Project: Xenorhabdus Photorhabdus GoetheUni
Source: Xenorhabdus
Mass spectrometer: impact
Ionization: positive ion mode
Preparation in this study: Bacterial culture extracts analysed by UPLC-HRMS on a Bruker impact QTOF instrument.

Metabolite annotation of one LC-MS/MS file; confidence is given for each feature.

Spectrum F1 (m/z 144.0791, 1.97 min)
102.0443 5
103.0529 7 C8H7+ loss of C2H3N
115.0526 100 C9H7+ loss of CH3N
116.0578 17
117.0564 51
117.0667 40
118.0620 6
127.0526 11 C10H7+ loss of NH3
128.0492 9 C9H6N+ loss of CH4
129.0542 5
142.0639 17
144.0794 98 C10H10N+ precursor
What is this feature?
The ion is C10H10N+. Class: Indoles and derivatives.

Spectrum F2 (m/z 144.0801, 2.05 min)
102.0447 4
103.0530 6 C8H7+ loss of C2H3N
115.0527 92 C9H7+ loss of CH3N
116.0576 13
117.0565 54
117.0673 42 C9H9+ loss of HCN
118.0629 6 C8H8N+ loss of C2H2
126.0448 3
127.0530 12 C10H7+ loss of NH3
128.0494 9 C9H6N+ loss of CH4
129.0541 4
142.0636 13
144.0795 100 C10H10N+ precursor
Identity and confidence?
The ion is C10H10N+. Class: Indoles and derivatives.

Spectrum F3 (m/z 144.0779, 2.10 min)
102.0452 4
103.0524 6 C8H7+ loss of C2H3N
115.0529 100 C9H7+ loss of CH3N
116.0575 16
117.0562 55
117.0675 43 C9H9+ loss of HCN
118.0628 5
127.0528 12 C10H7+ loss of NH3
128.0491 12 C9H6N+ loss of CH4
129.0563 3
142.0642 15
144.0793 97 C10H10N+ precursor
What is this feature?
The ion is C10H10N+.

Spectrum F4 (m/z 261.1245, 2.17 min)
98.0583 18 C5H8NO+
107.0475 100 C7H7O+ hydroxybenzyl
108.0512 7
113.0696 14 C5H9N2O+
119.0474 14 C8H7O+
136.0743 72 C8H10NO+ tyrosine immonium
137.0763 5
147.0429 7 C9H7O2+
153.0641 4 C7H9N2O2+
154.0723 24
155.0804 21 C7H11N2O2+
183.0915 11
233.1279 4 C13H17N2O2+ loss of CO
261.1253 13
Which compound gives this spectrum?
[M+H]+, C14H16N2O3, O=C1NC(Cc2ccc(O)cc2)C(=O)N2CCCC12, cyclo(tyrosyl-prolyl) [level 2] Regioisomers cannot be ruled out by MS2. (Organic acids and derivatives / Carboxylic acids and derivatives)

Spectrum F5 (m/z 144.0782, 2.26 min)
102.0444 4
103.0524 6 C8H7+ loss of C2H3N
115.0528 93 C9H7+ loss of CH3N
116.0575 14
117.0563 56
117.0670 45 C9H9+ loss of HCN
118.0634 5 C8H8N+ loss of C2H2
127.0528 11 C10H7+ loss of NH3
128.0483 13 C9H6N+ loss of CH4
129.0539 4
142.0639 13
144.0793 100 C10H10N+ precursor
Which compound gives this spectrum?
The ion is C10H10N+.

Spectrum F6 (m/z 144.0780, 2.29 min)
102.0445 4
103.0520 7 C8H7+ loss of C2H3N
115.0526 100 C9H7+ loss of CH3N
116.0575 14
117.0561 60
117.0673 42 C9H9+ loss of HCN
118.0624 6
127.0526 11 C10H7+ loss of NH3
128.0488 14 C9H6N+ loss of CH4
129.0552 5
142.0641 15
144.0794 93 C10H10N+ precursor
Which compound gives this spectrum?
The ion is C10H10N+.

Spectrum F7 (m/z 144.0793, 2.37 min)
102.0451 3
103.0521 7 C8H7+ loss of C2H3N
105.0438 3
115.0527 100 C9H7+ loss of CH3N
116.0574 14
117.0561 55
117.0669 37 C9H9+ loss of HCN
118.0616 5
126.0454 3
127.0524 12 C10H7+ loss of NH3
128.0485 10 C9H6N+ loss of CH4
129.0552 4
142.0642 17
144.0793 98 C10H10N+ precursor
What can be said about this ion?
The ion is C10H10N+. Class: Indoles and derivatives.

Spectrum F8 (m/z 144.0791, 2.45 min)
102.0444 4
103.0526 6 C8H7+ loss of C2H3N
115.0527 100 C9H7+ loss of CH3N
116.0578 16
117.0562 62
117.0669 46 C9H9+ loss of HCN
118.0628 5
127.0528 15 C10H7+ loss of NH3
128.0489 12 C9H6N+ loss of CH4
129.0543 5
142.0640 15
144.0791 99 C10H10N+ precursor
What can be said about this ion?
The ion is C10H10N+. Class: Indoles and derivatives.

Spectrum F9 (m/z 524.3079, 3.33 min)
126.0533 4
183.1491 11 C10H19N2O+
195.1135 3
211.1441 12
217.1185 42
218.1215 5
314.1707 100
315.1729 17
524.3076 12 C25H42N5O7+ precursor
What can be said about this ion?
C25H42N5O7+; most likely C25H41N5O7 as [M+H]+. No structure assigned. Class: Polypeptides.
Possible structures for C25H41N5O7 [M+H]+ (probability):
CCC(C)C(NC(=O)C1CCCN1)C(=O)N1CCCC1C(=O)N1CCCC1C(=O)NC(C(=O)O)C(C)O (in silico), p=0.16
CC(C)CC(NC(=O)C1CCCN1)C(=O)N1CCCC1C(=O)N1CCCC1C(=O)NC(C(=O)O)C(C)O (in silico), p=0.08
something else, p=0.76

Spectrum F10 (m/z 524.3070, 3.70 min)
126.0539 3
183.1489 11 C10H19N2O+
211.1437 11
217.1180 36
218.1211 3
314.1707 100
315.1738 15
524.3074 11 C25H42N5O7+ precursor
Identity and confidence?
C25H42N5O7+; most likely C25H41N5O7 as [M+H]+. No structure assigned. Class: Polypeptides.
Possible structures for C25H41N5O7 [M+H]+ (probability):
CCC(C)C(NC(=O)C1CCCN1)C(=O)N1CCCC1C(=O)N1CCCC1C(=O)NC(C(=O)O)C(C)O (in silico), p=0.16
CC(C)CC(NC(=O)C1CCCN1)C(=O)N1CCCC1C(=O)N1CCCC1C(=O)NC(C(=O)O)C(C)O (in silico), p=0.08
something else, p=0.76

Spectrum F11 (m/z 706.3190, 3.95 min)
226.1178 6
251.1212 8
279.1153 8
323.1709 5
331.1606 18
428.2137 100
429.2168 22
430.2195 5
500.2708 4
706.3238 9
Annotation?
C32H48N7O9S+; most likely C32H47N7O9S as [M+H]+. No structure assigned. Class: Polypeptides.
Possible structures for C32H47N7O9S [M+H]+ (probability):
CSCCC(N)C(=O)NC(Cc1ccccc1)C(=O)N1CCCC1C(=O)N1CCCC1C(=O)NC(CCC(N)=O)C(=O)NC(CO)C(=O)O (in silico), p=0.21
something else, p=0.79

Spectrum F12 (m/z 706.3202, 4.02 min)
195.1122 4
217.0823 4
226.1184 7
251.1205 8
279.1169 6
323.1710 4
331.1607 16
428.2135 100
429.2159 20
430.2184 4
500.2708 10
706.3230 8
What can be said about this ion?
C32H48N7O9S+; most likely C32H47N7O9S as [M+H]+. No structure assigned. Class: Polypeptides.
Possible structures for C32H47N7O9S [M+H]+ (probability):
CSCCC(N)C(=O)NC(Cc1ccccc1)C(=O)N1CCCC1C(=O)N1CCCC1C(=O)NC(CCC(N)=O)C(=O)NC(CO)C(=O)O (in silico), p=0.21
something else, p=0.79

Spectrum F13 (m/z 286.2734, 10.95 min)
95.0837 83 C7H11+
96.0888 10
97.0989 22 C7H13+
109.0999 29 C8H13+
111.1179 11
113.0596 9 C6H9O2+
123.1152 9 C9H15+
125.1287 9
155.8807 9
225.2226 13
268.0371 17
268.2648 90
269.2462 100 C17H33O2+ loss of NH3
270.2503 19
Annotation?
The ion is C17H36NO2+.

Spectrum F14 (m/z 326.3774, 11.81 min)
184.2051 2 C12H26N+
186.2212 20 C12H28N+
187.2242 3
326.3776 100 C22H48N+ precursor
What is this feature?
[M]+ of C22H48N: Didecyl-dimethylammonium, CCCCCCCCCC[N+](C)(C)CCCCCCCCCC, or an isomer much like it. Class: Organonitrogen compounds.
Possible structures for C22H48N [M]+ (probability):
Didecyl-dimethylammonium, CCCCCCCCCC[N+](C)(C)CCCCCCCCCC, p=0.96
something else, p=0.04

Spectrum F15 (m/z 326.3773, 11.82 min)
184.2057 2 C12H26N+
186.2215 20 C12H28N+
187.2241 2
326.3775 100 C22H48N+ precursor
Which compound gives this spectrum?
[M]+ of C22H48N: Didecyl-dimethylammonium, CCCCCCCCCC[N+](C)(C)CCCCCCCCCC, or an isomer much like it. Class: Organonitrogen compounds.
Possible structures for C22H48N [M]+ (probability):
Didecyl-dimethylammonium, CCCCCCCCCC[N+](C)(C)CCCCCCCCCC, p=0.96
something else, p=0.04
